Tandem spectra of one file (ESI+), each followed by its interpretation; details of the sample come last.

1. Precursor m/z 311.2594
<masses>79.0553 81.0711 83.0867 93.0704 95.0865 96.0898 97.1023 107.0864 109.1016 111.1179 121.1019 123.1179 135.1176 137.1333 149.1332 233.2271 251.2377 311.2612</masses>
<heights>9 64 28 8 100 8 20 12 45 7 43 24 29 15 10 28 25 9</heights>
<assignment>"C6H7+" "C6H9+" "C6H11+" "C7H9+" "C7H11+" "" "C7H13+" "C8H11+" "C8H13+" "C8H15+" "C9H13+" "C9H15+" "C10H15+" "C10H17+" "C11H17+" "C17H29+" "C17H31O+" "precursor"</assignment>
What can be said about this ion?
The ion is C19H35O3+. Likely class: Fatty Acyls. Confidence 1.00. Retention time: 412 s.

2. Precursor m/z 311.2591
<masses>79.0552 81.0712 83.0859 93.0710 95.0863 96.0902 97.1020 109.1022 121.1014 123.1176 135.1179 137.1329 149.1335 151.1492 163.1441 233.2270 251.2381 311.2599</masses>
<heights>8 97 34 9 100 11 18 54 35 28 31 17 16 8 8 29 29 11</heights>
<assignment>"C6H7+" "C6H9+" "C6H11+" "C7H9+" "C7H11+" "" "C7H13+" "C8H13+" "C9H13+" "C9H15+" "C10H15+" "C10H17+" "C11H17+" "C11H19+" "" "C17H29+" "C17H31O+" "precursor"</assignment>
Best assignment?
The ion is C19H35O3+. Likely class: Fatty Acyls. Confidence 1.00. Retention time: 413 s.

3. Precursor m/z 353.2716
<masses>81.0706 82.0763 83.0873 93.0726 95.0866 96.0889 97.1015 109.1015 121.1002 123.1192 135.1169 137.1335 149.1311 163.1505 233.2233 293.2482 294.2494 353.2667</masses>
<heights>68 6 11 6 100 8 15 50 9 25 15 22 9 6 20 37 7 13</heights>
<assignment>"C6H9+" "" "" "" "C7H11+" "" "C7H13+" "C8H13+" "" "" "C10H15+" "C10H17+" "" "" "" "C19H33O2+" "" "precursor"</assignment>
What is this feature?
The ion is C21H37O4+. Confidence 1.00. Retention time: 413 s.

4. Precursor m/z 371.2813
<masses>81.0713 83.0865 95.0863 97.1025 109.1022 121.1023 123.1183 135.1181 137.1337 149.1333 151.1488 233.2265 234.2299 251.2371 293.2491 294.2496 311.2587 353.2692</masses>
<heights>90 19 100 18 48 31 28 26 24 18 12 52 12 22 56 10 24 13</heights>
<assignment>"C6H9+" "C6H11+" "C7H11+" "C7H13+" "C8H13+" "C9H13+" "C9H15+" "C10H15+" "C10H17+" "C11H17+" "C11H19+" "C17H29+" "" "C17H31O+" "C19H33O2+" "" "C19H35O3+" ""</assignment>
Annotation?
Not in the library, but it fragments like Avocadene 2-acetate (C=CCCCCCCCCCCCC(O)CC(CO)OC(C)=O) offset by +42.0106 = +C2H2O. (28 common, 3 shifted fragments) So [M+H]+ of C21H38O5. Most simply an acetyl group added, position undetermined. The formula is firmer than the structure. Retention time: 414 s.

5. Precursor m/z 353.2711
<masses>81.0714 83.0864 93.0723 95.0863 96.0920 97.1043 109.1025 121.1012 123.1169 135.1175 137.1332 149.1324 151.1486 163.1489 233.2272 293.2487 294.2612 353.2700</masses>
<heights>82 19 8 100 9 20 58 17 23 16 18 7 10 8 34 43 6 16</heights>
<assignment>"C6H9+" "C6H11+" "" "C7H11+" "" "" "C8H13+" "C9H13+" "C9H15+" "C10H15+" "C10H17+" "C11H17+" "C11H19+" "C12H19+" "C17H29+" "C19H33O2+" "" ""</assignment>
Best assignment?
The ion is C21H37O4+. Confidence 1.00. Retention time: 414 s.

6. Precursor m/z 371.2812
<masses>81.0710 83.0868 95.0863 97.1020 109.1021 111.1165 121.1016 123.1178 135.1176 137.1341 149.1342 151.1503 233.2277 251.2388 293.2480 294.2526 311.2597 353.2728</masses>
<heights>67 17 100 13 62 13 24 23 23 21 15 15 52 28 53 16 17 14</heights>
<assignment>"C6H9+" "C6H11+" "C7H11+" "C7H13+" "C8H13+" "C8H15+" "C9H13+" "C9H15+" "C10H15+" "C10H17+" "C11H17+" "" "C17H29+" "C17H31O+" "C19H33O2+" "" "C19H35O3+" ""</assignment>
What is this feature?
Level 3: related to the [M+H]+ ion of Avocadene 2-acetate, C=CCCCCCCCCCCCC(O)CC(CO)OC(C)=O, with +C2H2O (+42.0106 Da). 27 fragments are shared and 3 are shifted. That gives C21H38O5 ([M+H]+). Reads as an acetyl group added. The scaffold is a hypothesis. Retention time: 414 s.

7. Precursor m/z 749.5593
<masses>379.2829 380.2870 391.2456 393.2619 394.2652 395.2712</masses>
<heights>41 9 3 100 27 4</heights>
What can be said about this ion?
Unassigned. Retention time: 421 s.

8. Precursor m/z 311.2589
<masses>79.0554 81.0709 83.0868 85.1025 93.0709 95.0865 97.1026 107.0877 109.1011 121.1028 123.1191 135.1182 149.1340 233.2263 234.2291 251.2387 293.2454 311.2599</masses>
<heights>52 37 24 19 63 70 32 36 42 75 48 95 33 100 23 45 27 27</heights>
<assignment>"C6H7+" "C6H9+" "C6H11+" "C6H13+" "C7H9+" "C7H11+" "C7H13+" "" "C8H13+" "C9H13+" "" "C10H15+" "C11H17+" "C17H29+" "" "C17H31O+" "" "precursor"</assignment>
Best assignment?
The ion is C19H35O3+. Likely class: Fatty Acyls. Confidence 1.00. Retention time: 422 s.

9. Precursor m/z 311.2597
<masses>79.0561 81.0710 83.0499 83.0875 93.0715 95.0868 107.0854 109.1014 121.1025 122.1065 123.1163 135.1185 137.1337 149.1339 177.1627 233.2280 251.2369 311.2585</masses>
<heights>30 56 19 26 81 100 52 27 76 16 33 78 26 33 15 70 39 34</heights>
<assignment>"" "C6H9+" "C5H7O+" "" "C7H9+" "C7H11+" "C8H11+" "C8H13+" "C9H13+" "" "C9H15+" "C10H15+" "C10H17+" "C11H17+" "" "C17H29+" "C17H31O+" "precursor"</assignment>
Best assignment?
The ion is C19H35O3+. Likely class: Fatty Acyls. Confidence 1.00. Retention time: 423 s.

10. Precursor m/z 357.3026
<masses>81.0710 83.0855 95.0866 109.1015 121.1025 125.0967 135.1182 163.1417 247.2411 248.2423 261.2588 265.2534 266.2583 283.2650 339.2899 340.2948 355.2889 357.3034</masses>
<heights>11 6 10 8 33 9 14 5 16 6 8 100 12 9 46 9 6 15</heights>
<assignment>"C6H9+" "C6H11+" "C7H11+" "C8H13+" "C9H13+" "C8H13O+" "C10H15+" "" "C18H31+" "" "" "C18H33O+" "" "C18H35O2+" "C21H39O3+" "" "" "precursor"</assignment>
Best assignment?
Level 3: C21H40O4 | [M+H]+ | MG 18:1 or isomer. The chain is known only by its carbons and double bonds. Retention time: 425 s.

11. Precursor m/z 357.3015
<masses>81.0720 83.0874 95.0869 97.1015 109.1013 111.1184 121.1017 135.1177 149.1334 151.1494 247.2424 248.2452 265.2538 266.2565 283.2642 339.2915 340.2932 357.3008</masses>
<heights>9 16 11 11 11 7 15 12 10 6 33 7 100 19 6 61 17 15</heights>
<assignment>"" "" "C7H11+" "C7H13+" "C8H13+" "C8H15+" "C9H13+" "C10H15+" "C11H17+" "C11H19+" "C18H31+" "" "C18H33O+" "" "C18H35O2+" "C21H39O3+" "" "precursor"</assignment>
What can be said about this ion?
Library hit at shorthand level: MG 18:1 | C21H40O4 | [M+H]+. (monoacylglycerol). Retention time: 426 s.

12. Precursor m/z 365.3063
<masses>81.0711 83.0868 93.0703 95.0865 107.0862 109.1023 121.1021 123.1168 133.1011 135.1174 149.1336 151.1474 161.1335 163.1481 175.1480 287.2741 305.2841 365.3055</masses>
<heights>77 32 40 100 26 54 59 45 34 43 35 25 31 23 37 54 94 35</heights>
<assignment>"C6H9+" "C6H11+" "C7H9+" "C7H11+" "C8H11+" "C8H13+" "C9H13+" "C9H15+" "C10H13+" "C10H15+" "C11H17+" "" "C12H17+" "C12H19+" "C13H19+" "C21H35+" "C21H37O+" "precursor"</assignment>
Annotation?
The ion is C23H41O3+. Confidence 1.00. Retention time: 427 s.

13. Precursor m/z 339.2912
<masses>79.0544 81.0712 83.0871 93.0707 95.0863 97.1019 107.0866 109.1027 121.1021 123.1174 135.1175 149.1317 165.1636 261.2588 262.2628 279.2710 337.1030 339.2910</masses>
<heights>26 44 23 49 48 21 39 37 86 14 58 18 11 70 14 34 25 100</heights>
<assignment>"C6H7+" "C6H9+" "C6H11+" "C7H9+" "C7H11+" "C7H13+" "C8H11+" "C8H13+" "C9H13+" "C9H15+" "C10H15+" "" "C12H21+" "C19H33+" "" "C19H35O+" "" "precursor"</assignment>
Best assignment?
The ion is C21H39O3+. Confidence 1.00. Retention time: 431 s.

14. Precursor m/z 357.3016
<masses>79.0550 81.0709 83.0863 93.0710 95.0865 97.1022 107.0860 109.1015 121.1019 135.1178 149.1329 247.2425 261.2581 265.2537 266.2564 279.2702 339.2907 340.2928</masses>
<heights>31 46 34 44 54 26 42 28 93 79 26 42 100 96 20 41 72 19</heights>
<assignment>"C6H7+" "C6H9+" "C6H11+" "C7H9+" "C7H11+" "C7H13+" "C8H11+" "C8H13+" "C9H13+" "C10H15+" "C11H17+" "C18H31+" "C19H33+" "C18H33O+" "" "C19H35O+" "C21H39O3+" ""</assignment>
Best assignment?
Likely formula C21H40O4 ([M+H]+, ion C21H41O4+). Confidence 0.94. Retention time: 431 s.

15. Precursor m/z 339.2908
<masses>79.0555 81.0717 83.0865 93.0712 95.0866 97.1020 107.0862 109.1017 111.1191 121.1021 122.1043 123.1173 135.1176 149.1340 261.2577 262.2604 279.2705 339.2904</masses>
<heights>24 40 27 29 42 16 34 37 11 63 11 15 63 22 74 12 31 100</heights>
<assignment>"C6H7+" "" "C6H11+" "C7H9+" "C7H11+" "C7H13+" "C8H11+" "C8H13+" "" "C9H13+" "" "C9H15+" "C10H15+" "C11H17+" "C19H33+" "" "C19H35O+" "precursor"</assignment>
Which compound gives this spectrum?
The ion is C21H39O3+. Likely class: Fatty Acyls. Confidence 1.00. Retention time: 431 s.

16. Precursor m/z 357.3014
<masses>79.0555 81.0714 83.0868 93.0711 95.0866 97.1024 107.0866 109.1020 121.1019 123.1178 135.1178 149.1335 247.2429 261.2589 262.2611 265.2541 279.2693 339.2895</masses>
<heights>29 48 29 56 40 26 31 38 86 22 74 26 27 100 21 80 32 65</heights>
<assignment>"C6H7+" "C6H9+" "C6H11+" "C7H9+" "C7H11+" "C7H13+" "C8H11+" "C8H13+" "C9H13+" "C9H15+" "C10H15+" "C11H17+" "C18H31+" "C19H33+" "" "C18H33O+" "C19H35O+" "C21H39O3+"</assignment>
Which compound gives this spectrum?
Likely formula C21H40O4 ([M+H]+, ion C21H41O4+). Confidence 0.94. Retention time: 431 s.

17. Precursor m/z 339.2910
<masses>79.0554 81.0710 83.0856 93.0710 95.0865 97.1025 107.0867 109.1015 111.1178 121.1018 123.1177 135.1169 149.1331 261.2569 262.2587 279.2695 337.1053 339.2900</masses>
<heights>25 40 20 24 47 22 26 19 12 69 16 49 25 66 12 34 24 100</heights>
<assignment>"C6H7+" "C6H9+" "C6H11+" "C7H9+" "C7H11+" "C7H13+" "C8H11+" "C8H13+" "C8H15+" "C9H13+" "C9H15+" "C10H15+" "C11H17+" "C19H33+" "" "C19H35O+" "" "precursor"</assignment>
What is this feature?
The ion is C21H39O3+. Likely class: Fatty Acyls. Confidence 1.00. Retention time: 432 s.

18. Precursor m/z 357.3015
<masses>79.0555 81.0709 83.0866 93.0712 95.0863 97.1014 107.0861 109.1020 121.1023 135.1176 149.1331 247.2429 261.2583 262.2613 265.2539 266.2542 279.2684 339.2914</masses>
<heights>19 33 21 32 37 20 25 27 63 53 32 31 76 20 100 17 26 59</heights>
<assignment>"C6H7+" "C6H9+" "C6H11+" "C7H9+" "C7H11+" "C7H13+" "C8H11+" "C8H13+" "C9H13+" "C10H15+" "C11H17+" "C18H31+" "" "" "C18H33O+" "" "" "C21H39O3+"</assignment>
What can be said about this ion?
[M+H]+ of C21H40O4. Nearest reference: MG 18:1; the fit is partial. (monoacylglycerol). Retention time: 432 s.

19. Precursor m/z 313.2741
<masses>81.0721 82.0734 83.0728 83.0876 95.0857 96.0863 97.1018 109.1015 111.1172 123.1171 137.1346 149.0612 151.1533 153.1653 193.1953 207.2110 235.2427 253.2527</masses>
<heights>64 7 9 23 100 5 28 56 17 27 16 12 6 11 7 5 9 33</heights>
<assignment>"" "" "" "" "C7H11+" "" "C7H13+" "C8H13+" "C8H15+" "C9H15+" "" "" "" "C11H21+" "C14H25+" "C15H27+" "C17H31+" "C17H33O+"</assignment>
Annotation?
The ion is C19H37O3+. Likely class: Fatty Acyls. Confidence 1.00. Retention time: 437 s.

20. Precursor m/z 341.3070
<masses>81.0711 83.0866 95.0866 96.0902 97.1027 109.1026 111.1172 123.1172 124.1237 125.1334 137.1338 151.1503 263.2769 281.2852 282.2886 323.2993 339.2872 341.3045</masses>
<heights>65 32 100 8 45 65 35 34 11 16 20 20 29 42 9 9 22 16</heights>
<assignment>"C6H9+" "C6H11+" "C7H11+" "" "C7H13+" "C8H13+" "C8H15+" "C9H15+" "" "C9H17+" "C10H17+" "" "" "C19H37O+" "" "" "" "precursor"</assignment>
Which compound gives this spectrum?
The ion is C21H41O3+. Confidence 0.99. Retention time: 446 s.

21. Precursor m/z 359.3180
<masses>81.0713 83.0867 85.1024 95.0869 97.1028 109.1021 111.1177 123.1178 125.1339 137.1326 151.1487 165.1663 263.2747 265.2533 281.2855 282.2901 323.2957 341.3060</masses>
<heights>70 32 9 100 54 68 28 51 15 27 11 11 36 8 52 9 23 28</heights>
<assignment>"C6H9+" "C6H11+" "" "C7H11+" "" "C8H13+" "C8H15+" "C9H15+" "C9H17+" "C10H17+" "C11H19+" "" "C19H35+" "" "C19H37O+" "" "C21H39O2+" "C21H41O3+"</assignment>
Identity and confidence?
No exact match. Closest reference: 2,4-dihydroxyheptadecyl acetate, CCCCCCCCCCCCCC(O)CC(O)COC(C)=O ([M+H]+ 331.2843), shifted by +28.0313 (+C2H4). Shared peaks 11, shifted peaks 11. Likely C21H42O4, observed as [M+H]+. Likely change: C2H4 more (chain two carbons longer, or two methyls). Treat the relationship as a lead only. Retention time: 446 s.

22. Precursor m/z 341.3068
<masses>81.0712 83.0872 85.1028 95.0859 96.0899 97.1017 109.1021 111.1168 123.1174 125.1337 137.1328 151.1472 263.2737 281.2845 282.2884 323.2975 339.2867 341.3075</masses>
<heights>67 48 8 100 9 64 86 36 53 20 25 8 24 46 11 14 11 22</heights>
<assignment>"C6H9+" "" "" "C7H11+" "" "C7H13+" "C8H13+" "C8H15+" "C9H15+" "C9H17+" "C10H17+" "" "C19H35+" "C19H37O+" "" "C21H39O2+" "" "precursor"</assignment>
What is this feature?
The ion is C21H41O3+. Confidence 0.99. Retention time: 446 s.

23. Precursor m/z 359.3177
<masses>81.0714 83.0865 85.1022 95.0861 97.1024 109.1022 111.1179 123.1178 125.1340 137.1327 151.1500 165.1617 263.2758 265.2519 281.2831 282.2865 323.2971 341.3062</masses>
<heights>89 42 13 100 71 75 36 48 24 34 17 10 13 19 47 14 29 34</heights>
<assignment>"C6H9+" "C6H11+" "" "C7H11+" "C7H13+" "C8H13+" "C8H15+" "C9H15+" "C9H17+" "C10H17+" "" "" "C19H35+" "" "C19H37O+" "" "" "C21H41O3+"</assignment>
What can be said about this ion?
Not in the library, but it fragments like 2,4-dihydroxyheptadecyl acetate (CCCCCCCCCCCCCC(O)CC(O)COC(C)=O) offset by +28.0313 = +C2H4. 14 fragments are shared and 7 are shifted. Likely C21H42O4, observed as [M+H]+. The scaffold is a hypothesis. Retention time: 447 s.

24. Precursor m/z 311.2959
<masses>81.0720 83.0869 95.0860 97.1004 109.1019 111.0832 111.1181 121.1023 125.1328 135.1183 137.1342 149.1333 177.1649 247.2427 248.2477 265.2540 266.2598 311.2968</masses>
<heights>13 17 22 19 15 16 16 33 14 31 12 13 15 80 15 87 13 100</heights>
<assignment>"" "C6H11+" "C7H11+" "C7H13+" "C8H13+" "" "C8H15+" "C9H13+" "C9H17+" "C10H15+" "C10H17+" "C11H17+" "" "C18H31+" "" "C18H33O+" "" "precursor"</assignment>
What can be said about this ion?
Likely formula C20H38O2 ([M+H]+, ion C20H39O2+). Likely class: Fatty Acyls. Confidence 0.97. Retention time: 448 s.

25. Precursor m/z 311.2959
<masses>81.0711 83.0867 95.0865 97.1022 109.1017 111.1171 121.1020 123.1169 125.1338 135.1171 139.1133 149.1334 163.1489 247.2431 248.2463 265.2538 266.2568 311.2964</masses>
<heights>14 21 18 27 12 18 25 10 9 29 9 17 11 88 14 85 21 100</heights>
<assignment>"C6H9+" "C6H11+" "C7H11+" "C7H13+" "C8H13+" "C8H15+" "C9H13+" "C9H15+" "C9H17+" "C10H15+" "C9H15O+" "C11H17+" "C12H19+" "C18H31+" "" "C18H33O+" "" "precursor"</assignment>
What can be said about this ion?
Lipid FA 18:1 ethyl ester (C20H38O2, [M+H]+), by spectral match. The chain is known only by its carbons and double bonds. Class: fatty acid ester. Retention time: 449 s.

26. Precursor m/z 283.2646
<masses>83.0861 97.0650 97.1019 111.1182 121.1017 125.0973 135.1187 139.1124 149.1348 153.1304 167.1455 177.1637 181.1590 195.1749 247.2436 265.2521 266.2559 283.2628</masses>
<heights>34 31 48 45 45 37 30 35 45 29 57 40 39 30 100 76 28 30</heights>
<assignment>"C6H11+" "C6H9O+" "C7H13+" "C8H15+" "C9H13+" "C8H13O+" "" "C9H15O+" "" "" "" "" "C12H21O+" "C13H23O+" "C18H31+" "C18H33O+" "" "precursor"</assignment>
Best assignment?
The ion is C18H35O2+. Confidence 1.00. Retention time: 454 s.

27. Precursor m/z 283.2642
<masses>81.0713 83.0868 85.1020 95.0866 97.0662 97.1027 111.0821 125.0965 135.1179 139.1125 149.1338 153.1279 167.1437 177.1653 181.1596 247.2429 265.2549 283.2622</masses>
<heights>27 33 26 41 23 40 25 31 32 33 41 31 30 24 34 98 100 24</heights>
<assignment>"C6H9+" "C6H11+" "C6H13+" "C7H11+" "C6H9O+" "C7H13+" "C7H11O+" "C8H13O+" "C10H15+" "C9H15O+" "C11H17+" "C10H17O+" "C11H19O+" "" "C12H21O+" "C18H31+" "C18H33O+" "precursor"</assignment>
What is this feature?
The ion is C18H35O2+. Likely class: Fatty Acyls. Confidence 1.00. Retention time: 455 s.

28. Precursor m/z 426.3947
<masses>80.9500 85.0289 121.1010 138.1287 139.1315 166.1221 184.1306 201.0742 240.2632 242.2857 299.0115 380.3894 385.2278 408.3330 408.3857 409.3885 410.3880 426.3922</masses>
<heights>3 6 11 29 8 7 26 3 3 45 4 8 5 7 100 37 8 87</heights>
<assignment>"" "C4H5O2+" "C9H13+" "C9H16N+" "" "C10H16NO+" "" "" "" "C16H36N+" "" "C25H50NO+" "" "" "C26H50NO2+" "" "" "precursor"</assignment>
What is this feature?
Likely formula C26H51NO3 ([M+H]+, ion C26H52NO3+). Likely class: Fatty Acyls. Confidence 0.92. Retention time: 465 s.
Ranked candidates for C26H51NO3 [M+H]+: CCCCCCCCCCCCCCCCNC(=O)CCCCCCCCC(=O)O (in silico) (16%); something else (84%)

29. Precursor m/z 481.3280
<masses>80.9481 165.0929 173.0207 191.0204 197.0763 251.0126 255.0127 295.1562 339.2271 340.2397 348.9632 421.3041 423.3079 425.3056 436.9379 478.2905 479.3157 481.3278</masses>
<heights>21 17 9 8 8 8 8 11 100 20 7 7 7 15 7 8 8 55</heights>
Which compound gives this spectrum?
Not annotated. Retention time: 472 s.

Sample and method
Source: Homo sapiens
MS platform: impact
Sample: time: day 24; method: C18 reverse phase, ESI positive, Maxis Impact HD; material: feces; clinical group: healthy; extract: ethanol-water (9:1)
Study: Malawi Legume Study
Keywords: Stool, metabolomics
